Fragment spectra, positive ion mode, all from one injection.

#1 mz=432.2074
61.0288 [5](C2H5O2+) 69.0338 [7](C4H5O+) 70.0654 [3] 72.0811 [4] 73.0651 [57](C4H9O+) 81.0337 [3] 85.0285 [100](C4H5O2+) 86.0318 [4] 86.0965 [5] 91.0390 [7](C3H7O3+) 97.0284 [24](C5H5O2+) 99.0440 [4](C5H7O2+) 109.0284 [9](C6H5O2+) 127.0389 [44](C6H7O3+) 128.0423 [3] 129.1022 [3] 137.0456 [5] 145.0495 [82](C6H9O4+) 146.0528 [5] 163.0602 [22](C6H11O5+) 235.0603 [4](C12H11O5+) 253.1281 [16](C10H21O7+)
Ion C16H34NO12+, likely [M+NH4]+ of C16H30O12; structure open. (p = 0.96). RT = 28 s

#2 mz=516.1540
69.0338 [19](C4H5O+) 70.0655 [7] 73.0287 [8](C3H5O2+) 81.0337 [11](C5H5O+) 85.0285 [74](C4H5O2+) 86.0965 [5] 97.0285 [87](C5H5O2+) 99.0440 [14](C5H7O2+) 109.0284 [78](C6H5O2+) 127.0390 [100](C6H7O3+) 139.0026 [34] 145.0496 [60](C6H9O4+) 157.0133 [88](C6H5O5+) 157.0490 [6](C7H9O4+) 158.0167 [6] 163.0603 [6](C6H11O5+) 175.0239 [24](C6H7O6+) 229.0339 [5](C9H9O7+) 283.0445 [9](C12H11O8+) 301.0550 [28] 319.0659 [34](C12H15O10+) 447.3462 [7]
Ion C18H30NO16+, likely [M+NH4]+ of C18H26O16; structure open. (p = 0.96). RT = 28 s

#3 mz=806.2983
57.0340 [3] 61.0288 [5](C2H5O2+) 69.0338 [6](C4H5O+) 73.0286 [3] 81.0337 [4] 85.0285 [100](C4H5O2+) 86.0317 [3] 91.0390 [9](C3H7O3+) 97.0285 [29](C5H5O2+) 99.0440 [5](C5H7O2+) 109.0285 [15](C6H5O2+) 127.0390 [45](C6H7O3+) 141.0546 [20](C7H9O3+) 145.0495 [85](C6H9O4+) 146.0522 [5] 163.0602 [26](C6H11O5+) 177.0544 [4] 207.0656 [6](C11H11O4+) 267.0862 [10](C13H15O6+) 289.0924 [3] 325.1125 [16](C12H21O10+) 447.3489 [3]
Ion C31H52NO23+, likely [M+NH4]+ of C31H48O23; structure open. (p = 0.99). RT = 29 s.
Candidates for C31H48O23 [M+NH4]+, with the chance of each: COc1cc(OC2OC(COC3OC(COC4OC(COC5OC(CO)C(O)C(O)C5O)C(O)C(O)C4O)C(O)C(O)C3O)C(O)C(O)C2O)ccc1O (11%) | something else (89%)

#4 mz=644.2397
57.0339 [2] 61.0288 [5](C2H5O2+) 69.0338 [8](C4H5O+) 81.0336 [3] 85.0285 [100](C4H5O2+) 86.0318 [4] 91.0389 [7](C3H7O3+) 97.0284 [25](C5H5O2+) 99.0440 [4](C5H7O2+) 103.0389 [3] 109.0284 [23](C6H5O2+) 127.0389 [39](C6H7O3+) 141.0545 [34](C7H9O3+) 142.0580 [2] 145.0495 [72](C6H9O4+) 146.0528 [5] 163.0601 [22](C6H11O5+) 177.0546 [5](C10H9O3+) 207.0652 [8](C11H11O4+) 249.0754 [2] 267.0859 [9](C13H15O6+) 325.1124 [6](C12H21O10+)
Ion C25H42NO18+, likely [M+NH4]+ of C25H38O18; structure open. (p = 0.99). RT = 29 s.
Candidates for C25H38O18 [M+NH4]+, with the chance of each: COc1cc(O)ccc1OC1OC(COC2OC(COC3OC(CO)C(O)C(O)C3O)C(O)C(O)C2O)C(O)C(O)C1O (7%) | COc1cc(OC2OC(COC3OC(COC4OC(CO)C(O)C(O)C4O)C(O)C(O)C3O)C(O)C(O)C2O)ccc1O (7%) | COc1ccc(OC2OC(COC3OC(COC4OC(CO)C(O)C(O)C4O)C(O)C(O)C3O)C(O)C(O)C2O)cc1O (6%) | something else (80%)

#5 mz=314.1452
70.0655 [6] 71.0495 [6](C4H7O+) 85.0285 [11](C4H5O2+) 87.0442 [3] 89.0598 [100](C4H9O2+) 90.0631 [5] 97.0284 [5](C5H5O2+) 99.0440 [3] 118.0863 [2] 121.0284 [3] 127.0391 [3] 135.0652 [31](C5H11O4+) 145.0497 [3] 152.0569 [8] 227.1029 [10]
Ion C11H24NO9+, likely [M+NH4]+ of C11H20O9; structure open. (p = 0.96). RT = 30 s

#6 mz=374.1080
73.0287 [3] 85.0285 [7](C4H5O2+) 106.0287 [12](C6H4NO+) 113.0232 [4](C5H5O3+) 124.0393 [46](C6H6NO2+) 125.0426 [3] 126.0548 [2] 131.0338 [3] 141.0181 [13](C6H5O4+) 159.0289 [2] 180.0654 [22](C9H10NO3+) 198.0760 [100](C9H12NO4+) 199.0794 [10] 212.0910 [2] 374.1067 [6](precursor)
Ion C15H20NO10+, likely [M+H]+ of C15H19NO10; structure open. Class: Organooxygen compounds. (p = 0.96). RT = 31 s.
Candidates for C15H19NO10 [M+H]+, with the chance of each: O=C(OCC(O)COC1OC(C(=O)O)C(O)C(O)C1O)c1cccnc1 (in silico) (15%) | O=C(OCC(CO)OC1OC(C(=O)O)C(O)C(O)C1O)c1cccnc1 (in silico) (6%) | something else (79%)

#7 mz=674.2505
69.0338 [3] 85.0285 [31](C4H5O2+) 91.0389 [2] 97.0284 [9](C5H5O2+) 109.0284 [3] 111.0440 [3] 127.0389 [13](C6H7O3+) 139.0389 [29](C7H7O3+) 145.0495 [20](C6H9O4+) 163.0602 [5](C6H11O5+) 171.0651 [100](C8H11O4+) 172.0685 [8] 207.0650 [2] 237.0755 [3] 297.0961 [4] 447.3463 [2]
Ion C26H44NO19+, likely [M+NH4]+ of C26H40O19; structure open. (p = 1.00). RT = 31 s

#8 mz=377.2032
60.0448 [15](C2H6NO+) 72.0810 [15](C4H10N+) 98.0600 [12](C5H8NO+) 116.0706 [41](C5H10NO2+) 118.0862 [42](C5H12NO2+) 136.0618 [18] 143.0815 [27](C6H11N2O2+) 143.1179 [20](C7H15N2O+) 145.0971 [9](C6H13N2O2+) 151.0390 [15](C8H7O3+) 155.0815 [7](C7H11N2O2+) 161.0921 [31](C6H13N2O3+) 171.0764 [100](C7H11N2O3+) 172.0799 [8] 173.0920 [9](C7H13N2O3+) 189.0871 [28](C7H13N2O4+) 189.1233 [81](C8H17N2O3+) 190.1267 [7] 197.0918 [7](C9H13N2O3+) 242.1134 [48](C10H16N3O4+) 260.1239 [7](C10H18N3O5+) 359.1925 [8](C15H27N4O6+)
Ion C15H29N4O7+, likely [M+H]+ of C15H28N4O7; structure open. (p = 0.95). RT = 32 s.
Candidates for C15H28N4O7 [M+H]+, with the chance of each: CC(NC(=O)C(NC(=O)C(N)CO)C(C)O)C(=O)NC(C(=O)O)C(C)C (in silico) (17%) | something else (83%)

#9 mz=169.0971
70.0654 [51](C4H8N+) 71.0687 [3] 72.0446 [3](C3H6NO+) 96.0807 [2] 98.0600 [13](C5H8NO+) 109.0283 [2] 111.0440 [2] 120.0807 [35] 121.0841 [13] 122.0876 [27] 124.0394 [2] 124.0756 [3](C7H10NO+) 133.0554 [1] 133.0758 [3](C8H9N2+) 140.0705 [2] 141.0545 [5] 141.1021 [6](C7H13N2O+) 150.0912 [2] 151.0864 [8](C8H11N2O+) 152.0343 [1] 152.0705 [5](C8H10NO2+) 169.0971 [100](precursor)
Ion C8H13N2O2+, likely [M+H]+ of C8H12N2O2; structure open. (p = 0.96). RT = 33 s.
Candidates for C8H12N2O2 [M+H]+, with the chance of each: Cyclo(-Ala-Pro), CC1N=C(O)C2CCCN2C1=O (48%) | something else (52%)

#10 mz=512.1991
70.0654 [4] 84.0809 [3] 85.0285 [15](C4H5O2+) 97.0285 [4](C5H5O2+) 98.0965 [4] 100.0756 [2] 111.0440 [4](C6H7O2+) 120.0808 [6] 127.0387 [5](C6H7O3+) 139.0389 [31](C7H7O3+) 140.0421 [3] 145.0495 [7](C6H9O4+) 155.1178 [4] 165.0547 [2] 166.0864 [6](C9H12NO2+) 171.0652 [100](C8H11O4+) 172.0686 [8] 191.0484 [3] 265.0852 [5](C17H13O3+) 267.1342 [2] 493.2805 [7] 494.2824 [3]
Ion C20H34NO14+, likely [M+NH4]+ of C20H30O14; structure open. (p = 0.95). RT = 33 s

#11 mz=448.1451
69.0339 [12](C4H5O+) 70.0654 [11](C4H8N+) 72.0810 [9](C4H10N+) 81.0336 [11](C5H5O+) 84.0445 [9](C4H6NO+) 84.0810 [7](C5H10N+) 85.0285 [26](C4H5O2+) 86.0965 [17](C5H12N+) 97.0284 [11](C5H5O2+) 106.0287 [28](C6H4NO+) 109.0282 [13](C6H5O2+) 120.0807 [13](C8H10N+) 124.0393 [77](C6H6NO2+) 126.0549 [11](C6H8NO2+) 127.0389 [32](C6H7O3+) 145.0495 [8](C6H9O4+) 166.0862 [14](C9H12NO2+) 193.0641 [11](C14H9O+) 250.0709 [17](C12H12NO5+) 268.0813 [26](C12H14NO6+) 286.0916 [100](C12H16NO7+) 287.0948 [17]
Ion C18H26NO12+, likely [M+H]+ of C18H25NO12; structure open. (p = 0.94). RT = 34 s.
Candidates for C18H25NO12 [M+H]+, with the chance of each: O=C(OCC1OC(OC2(CO)OC(CO)C(O)C2O)C(O)C(O)C1O)c1cccnc1 (in silico) (16%) | O=C(OCC1OC(OC2OC(CO)C(O)C(O)C2O)C(O)C(O)C1O)c1cccnc1 (in silico) (5%) | something else (79%)

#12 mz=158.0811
55.9349 [4] 70.0654 [100](C4H8N+) 71.0494 [2] 71.0687 [5] 84.0445 [4] 97.0076 [4] 98.0600 [21](C5H8NO+) 106.9919 [5] 112.0756 [94](C6H10NO+) 113.0597 [3] 113.0789 [7] 116.0705 [31](C5H10NO2+) 125.0024 [10] 128.9506 [4] 135.9453 [2] 140.0705 [17](C7H10NO2+) 146.9613 [3] 158.0811 [28](precursor)
The ion is C7H12NO3+. (p = 1.00). RT = 34 s

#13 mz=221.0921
69.0702 [4] 72.0446 [8](C3H6NO+) 85.0649 [7](C5H9O+) 90.0550 [100](C3H8NO2+) 91.0583 [4] 95.0492 [4] 98.0236 [8](C4H4NO2+) 103.0753 [8] 116.0342 [15](C4H6NO3+) 124.0757 [12](C7H10NO+) 130.0651 [8](C9H8N+) 132.0443 [3] 142.0862 [7] 157.0761 [4](C10H9N2+) 158.0601 [16](C10H8NO+) 175.0865 [49](C10H11N2O+) 176.0907 [5] 184.0968 [22] 202.1074 [28] 203.0813 [3] 203.1108 [4] 221.0922 [13](precursor)
Best ion formula, uncertain: C11H13N2O3+. (p = 0.69). RT = 35 s.
Candidates for C11H12N2O3 [M+H]+, with the chance of each: Oxindolylalanine, NC(CC1C(=O)Nc2ccccc21)C(=O)O (15%) | something else (85%)

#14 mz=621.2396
84.0445 [11](C4H6NO+) 119.0492 [4] 120.0808 [3] 123.0440 [8](C7H7O2+) 130.0499 [9](C5H8NO3+) 136.0757 [52](C8H10NO+) 137.0793 [4] 147.0441 [6](C9H7O2+) 165.0547 [73](C9H9O3+) 166.0581 [6] 166.0864 [2] 182.0812 [100](C9H12NO3+) 183.0846 [9] 202.0863 [7](C12H12NO2+) 248.0916 [7](C13H14NO4+) 294.0967 [10](C14H16NO6+) 311.1230 [63](C14H19N2O6+) 312.1263 [10]
The ion is C28H37N4O12+. Class: Carboxylic acids and derivatives. (p = 1.00). RT = 35 s

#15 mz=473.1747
81.0337 [25](C5H5O+) 84.0446 [13](C4H6NO+) 85.0285 [11](C4H5O2+) 97.0284 [46](C5H5O2+) 109.0285 [11](C6H5O2+) 111.0440 [12](C6H7O2+) 127.0389 [15](C6H7O3+) 130.0499 [29](C5H8NO3+) 136.0758 [25](C8H10NO+) 165.0547 [36](C9H9O3+) 176.0706 [15](C10H10NO2+) 182.0811 [32](C9H12NO3+) 194.0813 [16](C10H12NO3+) 202.0863 [15](C12H12NO2+) 208.0605 [100](C10H10NO4+) 238.0709 [24](C11H12NO5+) 248.0917 [21](C13H14NO4+) 256.0814 [17](C11H14NO6+) 294.0965 [28](C14H16NO6+) 389.1344 [54](C19H21N2O7+) 390.1378 [14] 437.1552 [24](C20H25N2O9+)
Ion C20H29N2O11+, likely [M+H]+ of C20H28N2O11; structure open. (p = 0.99). RT = 35 s.
Candidates for C20H28N2O11 [M+H]+, with the chance of each: O=C(CCC(NCC(=O)C(O)C(O)C(O)CO)C(=O)O)NC(Cc1ccc(O)cc1)C(=O)O (in silico) (12%) | something else (88%)

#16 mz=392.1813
70.0654 [15](C4H8N+) 71.0858 [5](C5H11+) 72.0812 [4](C4H10N+) 84.0444 [6](C4H6NO+) 84.0808 [5](C5H10N+) 85.0284 [4] 86.0965 [11](C5H12N+) 105.0701 [9](C8H9+) 110.0712 [4](C5H8N3+) 116.0706 [15](C5H10NO2+) 120.0807 [86](C8H10N+) 129.1021 [4] 136.0757 [4](C8H10NO+) 149.0234 [29](C8H5O3+) 149.0596 [4] 166.0863 [81](C9H12NO2+) 167.0898 [6] 181.0495 [100](C9H9O4+) 182.0530 [15] 187.1438 [4](C9H19N2O2+) 227.1028 [21](C10H15N2O4+) 245.0955 [5](C18H13O+)
Ion C19H26N3O6+, likely [M+H]+ of C19H25N3O6; structure open. (p = 0.94). RT = 36 s.
Candidates for C19H25N3O6 [M+H]+, with the chance of each: Glu-Phe-Pro, NC(CCC(=O)O)C(=O)NC(Cc1ccccc1)C(=O)N1CCCC1C(=O)O (10%) | something else (90%)

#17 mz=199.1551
69.0337 [21](C4H5O+) 70.0654 [12](C4H8N+) 72.0810 [15](C4H10N+) 85.0285 [11] 98.0600 [22](C5H8NO+) 100.0757 [80](C5H10NO+) 114.1026 [20](C5H12N3+) 115.0866 [34](C5H11N2O+) 121.0647 [24] 122.0600 [18] 128.1069 [14](C7H14NO+) 136.0756 [21] 139.1230 [56](C8H15N2+) 140.0468 [21] 140.0706 [40] 140.1069 [95](C8H14NO+) 154.0862 [47] 163.0865 [14] 181.0977 [12] 182.0812 [48] 182.1290 [78](C9H16N3O+) 199.1564 [100](precursor)
Ion C9H19N4O+, likely [M+H]+ of C9H18N4O; structure open. Class: Carboxylic acids and derivatives. (p = 0.93). RT = 37 s.
Candidates for C9H18N4O [M+H]+, with the chance of each: CC=CC(=O)NCCCCNC(=N)N (in silico) (7%) | N=C(N)NCCCCNC(=O)C1CC1 (in silico) (5%) | N-[4-(diaminomethylideneamino)butyl]-2-methylprop-2-enamide, C=C(C)C(=O)NCCCCNC(=N)N (in silico) (3%) | something else (85%)

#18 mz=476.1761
70.0654 [10](C4H8N+) 72.0812 [8](C4H10N+) 84.0444 [8](C4H6NO+) 85.0285 [18](C4H5O2+) 86.0965 [21](C5H12N+) 97.0285 [13](C5H5O2+) 99.0441 [8](C5H7O2+) 103.0390 [12](C4H7O3+) 106.0650 [18](C7H8N+) 108.0807 [27](C7H10N+) 118.0858 [8](C5H12NO2+) 124.0758 [11](C7H10NO+) 127.0390 [26](C6H7O3+) 134.0598 [20](C8H8NO+) 136.0756 [17](C8H10NO+) 151.0393 [7](C8H7O3+) 152.0705 [100](C8H10NO2+) 153.0744 [9] 170.0811 [62](C8H12NO3+) 180.0879 [5] 458.1648 [14](C20H28NO11+) 476.1766 [71](precursor)
The ion is C20H30NO12+. (p = 1.00). RT = 43 s

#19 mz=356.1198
70.0654 [2] 85.0285 [5](C4H5O2+) 105.0182 [5](C3H5O4+) 116.0705 [3] 119.0491 [5](C8H7O+) 127.0390 [5](C6H7O3+) 129.1021 [3] 147.0440 [60](C9H7O2+) 178.0723 [59](C7H8N5O+) 179.0762 [5] 206.0673 [2] 224.0779 [100](C8H10N5O3+) 225.0809 [10]
Ion C13H18N5O7+, likely [M+H]+ of C13H17N5O7; structure open. Class: Purine nucleosides. (p = 0.99). RT = 44 s.
Candidates for C13H17N5O7 [M+H]+, with the chance of each: CC(Nc1nc(O)c2ncn(C3OC(CO)C(O)C3O)c2n1)C(=O)O (15%) | something else (85%)

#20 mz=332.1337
69.0339 [8](C4H5O+) 72.0810 [13] 84.0809 [32] 85.0285 [100](C4H5O2+) 86.0965 [34] 91.0390 [9](C3H7O3+) 97.0285 [23](C5H5O2+) 105.0334 [23](C7H5O+) 107.0491 [29](C7H7O+) 121.0283 [11](C7H5O2+) 127.0389 [34](C6H7O3+) 129.1022 [14] 145.0496 [47](C6H9O4+) 153.0546 [18](C8H9O3+) 159.0916 [8] 169.0495 [13](C8H9O4+) 170.0810 [9](C8H12NO3+) 180.0867 [15](C6H14NO5+) 185.1645 [9] 219.0651 [9](C12H11O4+) 287.1123 [12](C13H19O7+) 332.1340 [18](precursor)
The ion is C14H22NO8+. (p = 1.00). RT = 45 s

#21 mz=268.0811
70.0654 [5] 74.0239 [11](C2H4NO2+) 87.0442 [8] 88.0393 [47](C3H6NO2+) 97.0761 [6] 102.0549 [7] 107.0491 [95](C7H7O+) 108.0523 [8] 116.0342 [20](C4H6NO3+) 121.0647 [4] 134.0447 [100](C4H8NO4+) 135.0482 [5] 136.0617 [15] 181.0967 [4] 183.1127 [8] 206.1172 [4] 222.1111 [3] 233.1290 [4] 250.0708 [6](C12H12NO5+) 250.1064 [4] 252.1341 [3] 268.0807 [4](precursor)
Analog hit: Phenylacetylaspartic acid | O=C(O)CC(NC(=O)Cc1ccccc1)C(=O)O | [M+H]+ | delta +15.9949 | +O. Formula C12H13NO6, [M+H]+. Reads as an extra oxygen (hydroxylated or oxidized form). The link is tentative. RT = 46 s

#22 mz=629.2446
70.0654 [3] 85.0283 [3] 147.0447 [3] 449.1774 [3] 467.1885 [100](C21H32NaO10+) 468.1934 [27] 629.2405 [44](precursor)
Ion C27H42NaO15+, likely [M+Na]+ of C27H42O15; structure open. (p = 0.95). RT = 47 s

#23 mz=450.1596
57.0340 [10](C3H5O+) 69.0338 [36](C4H5O+) 70.0653 [12] 72.0810 [7] 84.0808 [4] 85.0285 [34](C4H5O2+) 86.0965 [10] 87.0441 [47](C4H7O2+) 97.0284 [69](C5H5O2+) 115.0389 [100](C5H7O3+) 118.0860 [4] 121.0282 [7](C7H5O2+) 127.0393 [16](C6H7O3+) 129.1022 [3] 133.0494 [76](C5H9O4+) 134.0530 [3] 139.0390 [43](C7H7O3+) 143.0339 [9](C6H7O4+) 145.0496 [9](C6H9O4+) 147.0436 [4] 150.0761 [23](C5H12NO4+) 167.0341 [6](C8H7O4+)
The ion is C18H28NO12+. (p = 1.00). RT = 47 s

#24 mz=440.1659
70.0654 [15] 81.0337 [14] 84.0446 [28](C4H6NO+) 102.0551 [10] 118.0865 [12] 123.0442 [12](C7H7O2+) 130.0499 [26](C5H8NO3+) 136.0757 [72](C8H10NO+) 137.0792 [9] 147.0441 [16](C9H7O2+) 165.0547 [96](C9H9O3+) 166.0584 [9] 178.0726 [19] 182.0812 [100](C9H12NO3+) 183.0846 [10] 202.0866 [23](C12H12NO2+) 206.0670 [31] 241.0816 [8] 248.0906 [17](C13H14NO4+) 294.0962 [10](C14H16NO6+) 311.1224 [33](C14H19N2O6+) 440.1606 [13]
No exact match. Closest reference: Glutamyltyrosine, NC(CCC(O)=NC(Cc1ccc(O)cc1)C(=O)O)C(=O)O ([M+H]+ 311.1238), shifted by +129.0426 (+C5H7NO3). Ion C19H26N3O9+, neutral C19H25N3O9. The scaffold is a hypothesis. RT = 48 s

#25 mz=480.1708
57.0341 [4](C3H5O+) 61.0289 [3] 69.0339 [47](C4H5O+) 70.0655 [16] 85.0285 [43](C4H5O2+) 87.0441 [46](C4H7O2+) 97.0285 [68](C5H5O2+) 115.0390 [100](C5H7O3+) 116.0423 [4] 125.0598 [13](C7H9O2+) 127.0390 [14](C6H7O3+) 129.1024 [4] 133.0495 [72](C5H9O4+) 134.0532 [4] 136.0764 [3] 145.0494 [12](C6H9O4+) 150.0762 [17](C5H12NO4+) 151.0391 [11](C8H7O3+) 169.0494 [90](C8H9O4+) 170.0538 [4] 319.1543 [5](C18H23O5+) 447.3475 [5]
Ion C19H30NO13+, likely [M+NH4]+ of C19H26O13; structure open. Class: Tannins. (p = 0.99). RT = 54 s.
Candidates for C19H26O13 [M+NH4]+, with the chance of each: COc1cc(C(=O)OC2OC(CO)C(O)C(O)C2OC2OCC(O)(CO)C2O)ccc1O (5%) | COc1cc(C(=O)O)ccc1OC1OC(COC2OCC(O)(CO)C2O)C(O)C(O)C1O (in silico) (4%) | COc1cc(C(=O)O)ccc1OC1OC(CO)C(O)C(O)C1OC1OCC(O)(CO)C1O (in silico) (3%) | something else (88%)

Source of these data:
Organism: Mus musculus
Mass spectrometer: Q Exactive
Preparation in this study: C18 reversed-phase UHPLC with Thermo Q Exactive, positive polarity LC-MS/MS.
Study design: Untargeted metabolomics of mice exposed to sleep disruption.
Treatment: sleep disruption (group not specified)
Strain: C57BL/6N
Method: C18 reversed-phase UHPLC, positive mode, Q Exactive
Dataset: ONR MouseStudy
Keywords: Sleep disruption
Repository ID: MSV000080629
